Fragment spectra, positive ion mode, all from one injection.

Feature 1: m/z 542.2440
99.045	100	C5H7O2+
261.097	15	C11H17O7+
117.055	11	C5H9O3+
85.029	10	C4H5O2+
81.034	8	C5H5O+
345.154	7	C16H25O8+
127.040	6	C6H7O3+
97.029	6	C5H5O2+
363.164	5	C16H27O9+
145.050	4
Assignment: Likely formula C22H36O14 ([M+NH4]+, ion C22H40NO14+). Likely class: Saccharolipids. Confidence 0.99. Energy setting: 27.5.

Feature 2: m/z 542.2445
99.045	100	C5H7O2+
261.097	13	C11H17O7+
85.029	11	C4H5O2+
117.055	10	C5H9O3+
136.062	10
81.034	8	C5H5O+
127.039	8	C6H7O3+
97.029	5	C5H5O2+
345.154	5	C16H25O8+
363.166	5	C16H27O9+
Assignment: Likely formula C22H36O14 ([M+NH4]+, ion C22H40NO14+). Likely class: Saccharolipids. Confidence 0.99. Energy setting: 27.5.

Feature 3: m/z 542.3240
184.073	100	C5H15NO4P+
104.107	86	C5H14NO+
542.324	62	precursor
86.097	43	C5H12N+
125.000	21	C2H6O4P+
60.082	15	C3H10N+
320.090	6	C12H19NO7P+
524.313	2
98.985	2
71.074	2
Assignment: [M+H]+ of LPC 20:5, C28H48NO7P (rule-based lipid annotation). Energy setting: 27.5.

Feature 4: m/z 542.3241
184.073	100	C5H15NO4P+
86.097	26	C5H12N+
125.000	15	C2H6O4P+
542.324	12	precursor
60.082	6	C3H10N+
104.107	3
524.311	1
Assignment: [M+H]+ of LPC 20:5, C28H48NO7P (rule-based lipid annotation). Energy setting: 27.5.

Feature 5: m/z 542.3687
81.071	100	C6H9+
95.086	77	C7H11+
67.055	70	C5H7+
93.071	70	C7H9+
121.101	55	C9H13+
85.029	52	C4H5O2+
107.086	49	C8H11+
109.101	48	C8H13+
105.070	42	C8H9+
133.101	38	C10H13+
Assignment: Likely formula C29H48O8 ([M+NH4]+, ion C29H52NO8+). Confidence 0.91. Energy setting: 27.5.

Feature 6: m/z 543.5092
230.248	100	C14H32NO+
212.237	4
62.061	3
57.071	2
71.086	2
Assignment: The ion is C32H67N2O4+. Confidence 0.96. Energy setting: 27.5.
Candidates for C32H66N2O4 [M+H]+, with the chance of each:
- 7,16-didecyl-1,4,10,13-tetraoxa-7,16-diazacyclooctadecane, CCCCCCCCCCN1CCOCCOCCN(CCCCCCCCCC)CCOCCOCC1, p=0.15
- something else, p=0.85

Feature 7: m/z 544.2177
121.065	100	C8H9O+
544.218	59	precursor
526.207	43	C28H32NO9+ (H2O lost)
122.060	32	C7H8NO+
147.044	22	C9H7O2+
108.045	19	C6H6NO+
55.019	14	C3H3O+
107.050	11	C7H7O+
191.071	8	C11H11O3+
246.111	6
Assignment: Tentative composition C28H34NO10+. Confidence 0.85. Energy setting: 27.5.

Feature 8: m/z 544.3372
104.107	100	C5H14NO+
544.338	72	precursor
485.265	29
86.097	23	C5H12N+
146.982	22	C2H5NaO4P+
339.289	9	C21H39O3+
60.082	4
121.101	4
95.086	3	C7H11+
262.103	3
Assignment: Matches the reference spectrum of LPC 18:1: C26H52NO7P, ion [M+Na]+. The chain is known only by its carbons and double bonds. Belongs to lysophosphatidylcholine. Energy setting: 27.5.

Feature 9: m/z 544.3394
184.073	100	C5H15NO4P+
86.097	24	C5H12N+
544.340	14	precursor
125.000	14	C2H6O4P+
60.082	5	C3H10N+
104.108	3
526.331	1
71.073	1
Assignment: Fragments are those of a lysophosphatidylcholine. Mass fits LPC 20:4, C28H50NO7P, as [M+H]+. Energy setting: 27.5.

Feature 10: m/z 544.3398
184.073	100	C5H15NO4P+
86.097	25	C5H12N+
544.339	15	precursor
125.000	13	C2H6O4P+
60.082	6	C3H10N+
104.108	5	C5H14NO+
Assignment: [M+H]+ of LPC 20:4, C28H50NO7P (rule-based lipid annotation). The chain is known only by its carbons and double bonds. Energy setting: 27.5.

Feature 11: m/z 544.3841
81.071	100	C6H9+
67.055	81	C5H7+
95.086	74	C7H11+
347.294	60	C23H39O2+
109.102	49	C8H13+
389.269	45
69.071	44	C5H9+
85.029	41	C4H5O2+
93.070	41	C7H9+
133.101	40	C10H13+
Assignment: Likely formula C29H50O8 ([M+NH4]+, ion C29H54NO8+). Confidence 0.94. Energy setting: 27.5.

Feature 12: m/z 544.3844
95.086	100	C7H11+
81.071	97	C6H9+
425.290	74	C24H41O6+
67.055	68	C5H7+
69.034	66	C4H5O+
109.102	50	C8H13+
263.237	43	C18H31O+
93.070	41	C7H9+
69.071	39	C5H9+
127.039	36	C6H7O3+
Assignment: Likely formula C29H50O8 ([M+NH4]+, ion C29H54NO8+). Confidence 0.95. Energy setting: 27.5.

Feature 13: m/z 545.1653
285.076	100	C16H13O5+
545.164	14	precursor
99.045	1
270.051	1
336.122	1
Assignment: The ion is C27H29O12+. Confidence 0.95. Energy setting: 27.5.

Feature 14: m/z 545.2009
291.101	100	C19H15O3+
323.128	77	C20H19O4+
137.060	76	C8H9O2+
161.060	55	C10H9O2+
231.080	34	C17H11O+
259.075	32	C18H11O2+
260.083	28	C18H12O2+•
263.107	26	C18H15O2+
199.075	22	C13H11O2+
276.078	19	C18H12O3+•
Assignment: The ion is C28H33O11+. Confidence 0.99. Energy setting: 27.5.

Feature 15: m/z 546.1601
351.073	100	C19H13NO6+•
384.107	44	C20H18NO7+
366.097	42	C20H16NO6+
546.161	28	precursor
336.050	19	C18H10NO6+
369.083	3
322.071	1
264.065	1
294.075	1
306.074	1
Assignment: Formula only (level 4): C26H27NO12, [M+H]+. Energy setting: 27.5.

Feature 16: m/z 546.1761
546.175	100	precursor
334.107	39	C20H16NO4+
322.107	21	C19H16NO4+
336.123	17	C20H18NO4+
319.084	12	C19H13NO4+•
528.166	11	C30H26NO8+ (H2O lost)
306.077	11	C18H12NO4+
350.102	10	C20H16NO5+
320.091	9	C16H16O7+•
321.099	9	C19H15NO4+•
Assignment: The ion is C30H28NO9+. Confidence 0.93. Energy setting: 27.5.

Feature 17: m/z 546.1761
546.175	100	precursor
334.107	39	C20H16NO4+
322.107	21	C19H16NO4+
336.123	17	C20H18NO4+
319.084	12	C19H13NO4+•
528.166	11	C30H26NO8+ (H2O lost)
306.077	11	C18H12NO4+
350.102	10	C20H16NO5+
320.091	9	C16H16O7+•
321.099	9	C19H15NO4+•
Assignment: The ion is C30H28NO9+. Confidence 0.93. Energy setting: 27.5.

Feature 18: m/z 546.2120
338.139	100	C20H20NO4+
323.115	40	C19H17NO4+•
320.092	34	C19H14NO4+
322.107	18	C19H16NO4+
294.112	14	C18H16NO3+
308.092	8	C18H14NO4+
336.122	8
334.108	6
352.155	4	C21H22NO4+
337.129	4
Assignment: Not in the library, but it fragments like Staudine (COc1cc2c(cc1[O-])CC[N+]1=C2C2c3ccc(OC)c(OC)c3C1CC2c1cc(OC)c(OC)cc1OC) offset by +13.9793 = +O -H2. Ion C31H32NO8+, neutral C31H31NO8. The link is tentative. Energy setting: 27.5.

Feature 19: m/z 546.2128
338.139	100	C20H20NO4+
320.092	41	C19H14NO4+
323.115	38	C19H17NO4+•
546.218	22	precursor
322.107	16	C19H16NO4+
294.112	13	C18H16NO3+
308.092	5	C18H14NO4+
334.106	4
336.121	3
306.113	3
Assignment: The ion is C31H32NO8+. Confidence 0.98. Energy setting: 27.5.

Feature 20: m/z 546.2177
183.065	100	C9H11O4+
97.029	58	C5H5O2+
123.044	30	C7H7O2+
127.039	14	C6H7O3+
85.029	12	C4H5O2+
115.039	11	C5H7O3+
69.034	10	C4H5O+
546.219	10	precursor
443.156	10	C20H27O11+
259.081	9	C11H15O7+
Assignment: Tentative composition C24H36NO13+. Confidence 0.84. Energy setting: 27.5.

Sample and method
Study organism: Coptis chinensis
Mass spectrometer: Q Exactive
Data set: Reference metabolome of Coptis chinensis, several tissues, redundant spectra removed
